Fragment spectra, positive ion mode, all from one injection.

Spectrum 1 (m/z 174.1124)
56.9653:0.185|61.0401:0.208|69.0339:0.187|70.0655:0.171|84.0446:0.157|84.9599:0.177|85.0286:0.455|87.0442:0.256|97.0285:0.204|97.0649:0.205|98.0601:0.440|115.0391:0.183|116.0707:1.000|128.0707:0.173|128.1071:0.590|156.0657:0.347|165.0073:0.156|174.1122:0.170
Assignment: Ion formula C8H16NO3+; adduct and structure open. Retention time: 0.3 min.
Peaks:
69.0339: C4H5O+
70.0655: C4H8N+
84.0446: C4H6NO+ loss of C4H10O2
85.0286: C4H5O2+ loss of C4H11NO
87.0442: C4H7O2+ loss of C4H9NO
97.0285: C5H5O2+ loss of C3H11NO
97.0649: C6H9O+ loss of C2H7NO2
98.0601: C5H8NO+ loss of C3H8O2
115.0391: C5H7O3+ loss of C3H9N
116.0707: C5H10NO2+ loss of C3H6O
128.0707: C6H10NO2+ loss of C2H6O
128.1071: C7H14NO+ loss of CH2O2
174.1122: C8H16NO3+ precursor

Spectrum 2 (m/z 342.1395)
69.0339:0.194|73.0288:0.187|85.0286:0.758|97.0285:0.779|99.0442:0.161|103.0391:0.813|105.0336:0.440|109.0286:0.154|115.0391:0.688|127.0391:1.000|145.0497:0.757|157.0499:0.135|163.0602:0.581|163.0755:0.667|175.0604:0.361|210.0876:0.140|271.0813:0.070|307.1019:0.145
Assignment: Ion formula C12H24NO10+; adduct and structure open. Retention time: 0.4 min.
Peaks:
69.0339: C4H5O+
73.0288: C3H5O2+
85.0286: C4H5O2+
97.0285: C5H5O2+
99.0442: C5H7O2+
103.0391: C4H7O3+
105.0336: C7H5O+
109.0286: C6H5O2+
115.0391: C5H7O3+
127.0391: C6H7O3+
145.0497: C6H9O4+
157.0499: C7H9O4+
163.0602: C6H11O5+
163.0755: C10H11O2+
175.0604: C7H11O5+
271.0813: C12H15O7+ loss of H9NO3
307.1019: C12H19O9+ loss of H2O + NH3

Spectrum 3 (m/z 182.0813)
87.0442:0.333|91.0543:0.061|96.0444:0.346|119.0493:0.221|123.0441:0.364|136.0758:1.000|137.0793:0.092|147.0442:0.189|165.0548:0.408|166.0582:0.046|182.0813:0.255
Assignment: Level 3: C9H11NO3 | [M+H]+ | Tyrosine or isomer | NC(Cc1ccc(O)cc1)C(=O)O. Compound class: Carboxylic acids and derivatives. Retention time: 0.3 min.
Peaks:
91.0543: C7H7+ loss of C2H5NO3
119.0493: C8H7O+ loss of CH5NO2
123.0441: C7H7O2+ loss of C2H5NO
136.0758: C8H10NO+ loss of CH2O2
147.0442: C9H7O2+ loss of H2O + NH3
165.0548: C9H9O3+ loss of NH3
182.0813: C9H12NO3+ precursor

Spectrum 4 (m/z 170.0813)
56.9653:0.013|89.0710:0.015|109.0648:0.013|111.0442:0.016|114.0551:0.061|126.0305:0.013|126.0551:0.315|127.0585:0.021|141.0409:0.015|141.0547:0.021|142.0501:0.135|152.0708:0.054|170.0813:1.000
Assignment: Ion formula C8H12NO3+; adduct and structure open. Retention time: 0.3 min.
Candidates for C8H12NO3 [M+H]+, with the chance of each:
1-(2-hydroxyethyl)-2-methylpyridin-1-ium-3,4-diol, Cc1c(O)c(O)cc[n+]1CCO, p=10%
none of these, p=90%
Peaks:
109.0648: C7H9O+ loss of CH3NO2
111.0442: C6H7O2+ loss of C2H5NO
114.0551: C5H8NO2+ loss of C3H4O
126.0551: C6H8NO2+ loss of C2H4O
141.0547: C7H9O3+ loss of CH3N
142.0501: C6H8NO3+ loss of C2H4
152.0708: C8H10NO2+ loss of H2O
170.0813: C8H12NO3+ precursor

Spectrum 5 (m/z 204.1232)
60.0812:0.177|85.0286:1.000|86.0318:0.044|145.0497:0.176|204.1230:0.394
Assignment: Acetylcarnitine, C9H18NO4, [M]+, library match (level 2). SMILES CC(=O)OC(CC(=O)O)C[N+](C)(C)C Lipid shorthand: CAR 2:0. Belongs to Lipids and lipid-like molecules / Fatty Acyls. Retention time: 0.3 min.
Peaks:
60.0812: C3H10N+ protonated trimethylamine
85.0286: C4H5O2+ acylcarnitine marker
145.0497: C6H9O4+ loss of C3H9N
204.1230: C9H18NO4+ precursor

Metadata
Organism or sample type: Homo sapiens
Mass spectrometer: Q Exactive
Sample metadata: method: C18 reverse phase, positive ESI, Q Exactive; material: oral cavity swab; extract: ethanol-water (9:1); time: day 4
Accession: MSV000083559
